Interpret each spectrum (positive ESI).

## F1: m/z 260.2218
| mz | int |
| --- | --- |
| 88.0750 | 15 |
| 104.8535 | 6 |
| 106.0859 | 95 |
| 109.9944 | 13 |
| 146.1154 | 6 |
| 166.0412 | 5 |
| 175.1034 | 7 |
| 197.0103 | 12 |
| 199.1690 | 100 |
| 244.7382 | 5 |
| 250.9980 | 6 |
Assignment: C14H30NO3+; most likely C14H29NO3 as [M+H]+. No structure assigned. Estimated probability 0.92. RT 3.4 min.
Candidates for C14H29NO3 [M+H]+, with the chance of each: N,N-bis(2-hydroxyethyl)decanamide, CCCCCCCCCC(=O)N(CCO)CCO: 32%; none of these: 68%
Assigned peaks: 199.1690 = C12H23O2+ (loss of C2H7NO); 106.0859 = C4H12NO2+; 88.0750 = C4H10NO+

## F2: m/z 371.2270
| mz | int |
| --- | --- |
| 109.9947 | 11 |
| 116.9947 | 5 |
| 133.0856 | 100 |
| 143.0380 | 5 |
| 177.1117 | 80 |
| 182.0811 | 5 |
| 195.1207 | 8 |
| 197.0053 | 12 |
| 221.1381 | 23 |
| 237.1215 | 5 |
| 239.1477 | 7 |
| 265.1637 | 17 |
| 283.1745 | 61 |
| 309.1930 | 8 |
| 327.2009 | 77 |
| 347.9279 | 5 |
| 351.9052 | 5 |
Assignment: The ion is C16H35O9+. Class: Organooxygen compounds. Estimated probability 0.99. RT 3.8 min.
Assigned peaks: 327.2009 = C14H31O8+ (loss of C2H4O); 283.1745 = C12H27O7+ (loss of C4H8O2); 265.1637 = C12H25O6+; 239.1477 = C10H23O6+; 221.1381 = C10H21O5+; 195.1207 = C8H19O5+; 177.1117 = C8H17O4+; 133.0856 = C6H13O3+

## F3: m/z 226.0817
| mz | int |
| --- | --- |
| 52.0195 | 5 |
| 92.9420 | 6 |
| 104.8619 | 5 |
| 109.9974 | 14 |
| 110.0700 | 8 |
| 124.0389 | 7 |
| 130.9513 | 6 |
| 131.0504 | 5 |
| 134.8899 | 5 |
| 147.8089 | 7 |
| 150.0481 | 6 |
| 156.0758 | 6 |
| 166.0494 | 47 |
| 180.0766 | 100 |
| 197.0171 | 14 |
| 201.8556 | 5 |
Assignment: C9H12N3O4+; most likely C9H11N3O4 as [M+H]+. No structure assigned. Estimated probability 0.96. RT 5.6 min.
Candidates for C9H11N3O4 [M+H]+, with the chance of each: 3-(1H-imidazol-5-yl)-2-(2-oxopropanoylamino)propanoic acid, CC(=O)C(=O)NC(Cc1cnc[nH]1)C(=O)O (in silico): 12%; O=CCC(=O)NC(Cc1cnc[nH]1)C(=O)O (in silico): 5%; none of these: 83%
Assigned peaks: 180.0766 = C8H10N3O2+ (loss of CH2O2); 166.0494 = C8H8NO3+ (loss of CH4N2O); 156.0758 = C6H10N3O2+ (loss of C3H2O2); 124.0389 = C6H6NO2+; 110.0700 = C5H8N3+; 109.9974 = C3N3O2+

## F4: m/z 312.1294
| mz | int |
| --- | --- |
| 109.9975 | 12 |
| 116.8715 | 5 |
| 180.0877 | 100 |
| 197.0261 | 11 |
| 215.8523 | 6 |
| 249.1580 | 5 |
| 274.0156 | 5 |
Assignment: C12H18N5O5+; most likely C12H17N5O5 as [M+H]+. No structure assigned. Estimated probability 0.95. RT 6.2 min.
Candidates for C12H17N5O5 [M+H]+, with the chance of each: N2,N2-Dimethylguanosine, CN(C)c1nc2c(ncn2C2OC(CO)C(O)C2O)c(=O)[nH]1: 49%; OCCNc1ncnc2c1ncn2C1OC(CO)C(O)C1O: 5%; CCNc1nc2c(ncn2C2OC(CO)C(O)C2O)c(=O)[nH]1: 3%; none of these: 43%
Assigned peaks: 180.0877 = C7H10N5O+; 109.9975 = C3N3O2+

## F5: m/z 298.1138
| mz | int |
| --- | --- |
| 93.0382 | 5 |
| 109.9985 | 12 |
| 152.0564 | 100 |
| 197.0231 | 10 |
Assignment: The ion is C11H16N5O5+. Estimated probability 0.94. RT 7.0 min.
Assigned peaks: 152.0564 = C5H6N5O+; 109.9985 = C3N3O2+

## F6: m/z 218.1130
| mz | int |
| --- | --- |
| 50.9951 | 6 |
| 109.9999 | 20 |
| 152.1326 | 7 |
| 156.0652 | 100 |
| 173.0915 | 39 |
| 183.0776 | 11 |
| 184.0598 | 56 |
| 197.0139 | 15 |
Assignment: C8H16N3O4+; most likely C8H15N3O4 as [M+H]+. No structure assigned. Class: Carboxylic acids and derivatives. Estimated probability 0.99. RT 8.7 min.
Candidates for C8H15N3O4 [M+H]+, with the chance of each: Alanyl-l-glutamine, CC(N)C(=O)NC(CCC(N)=O)C(=O)O: 6%; CC(NC(CCC(N)=O)C(=O)O)C(N)=O: 5%; none of these: 89%
Assigned peaks: 173.0915 = C7H13N2O3+ (loss of CH3NO); 156.0652 = C7H10NO3+ (loss of CH6N2O)

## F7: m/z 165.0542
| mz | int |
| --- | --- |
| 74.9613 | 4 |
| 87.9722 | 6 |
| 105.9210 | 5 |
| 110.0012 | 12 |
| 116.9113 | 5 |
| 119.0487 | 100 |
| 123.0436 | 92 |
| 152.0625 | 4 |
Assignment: The ion is C9H9O3+. Estimated probability 0.97. RT 10.3 min.
Assigned peaks: 123.0436 = C7H7O2+ (loss of C2H2O); 119.0487 = C8H7O+ (loss of CH2O2)

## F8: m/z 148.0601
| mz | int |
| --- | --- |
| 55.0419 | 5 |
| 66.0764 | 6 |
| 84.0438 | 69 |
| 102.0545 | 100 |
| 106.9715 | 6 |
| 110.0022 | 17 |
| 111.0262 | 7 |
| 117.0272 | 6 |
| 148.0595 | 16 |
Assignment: C5H10NO4+; most likely C5H9NO4 as [M+H]+. No structure assigned. Estimated probability 0.98. RT 11.9 min.
Candidates for C5H9NO4 [M+H]+, with the chance of each: glutamic acid, NC(CCC(=O)O)C(=O)O: 30%; 2-(2,3-dihydroxypropylideneamino)acetic acid, O=C(O)CN=CC(O)CO: 10%; threo-beta-Methylaspartic acid, CC(C(=O)O)C(N)C(=O)O: 10%; 4-Hydroxyglutamate semialdehyde, NC(CC(O)C=O)C(=O)O: 4%; none of these: 46%
Assigned peaks: 148.0595 = C5H10NO4+ precursor; 102.0545 = C4H8NO2+ (loss of CH2O2); 84.0438 = C4H6NO+ (loss of CH2O2 + H2O)

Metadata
Source: Schizosaccharomyces pombe
MS platform: LTQ Orbitrap Classic (Thermo Scientific)
Preparation in this study: Cell extracts analysed by HILIC (ZIC-pHILIC 150x2.1 mm, 5 um) on an LTQ Orbitrap with electrospray, positive mode, m/z 100-1000.
Material: cell extract
Title: MetaboLights MTBLS316 - GNPS Specific biomarkers for stochastic division patterns and starvation-induced quiescence under limited glucose levels in fission yeast
Tags: Schizosaccharomyces pombe
Accession: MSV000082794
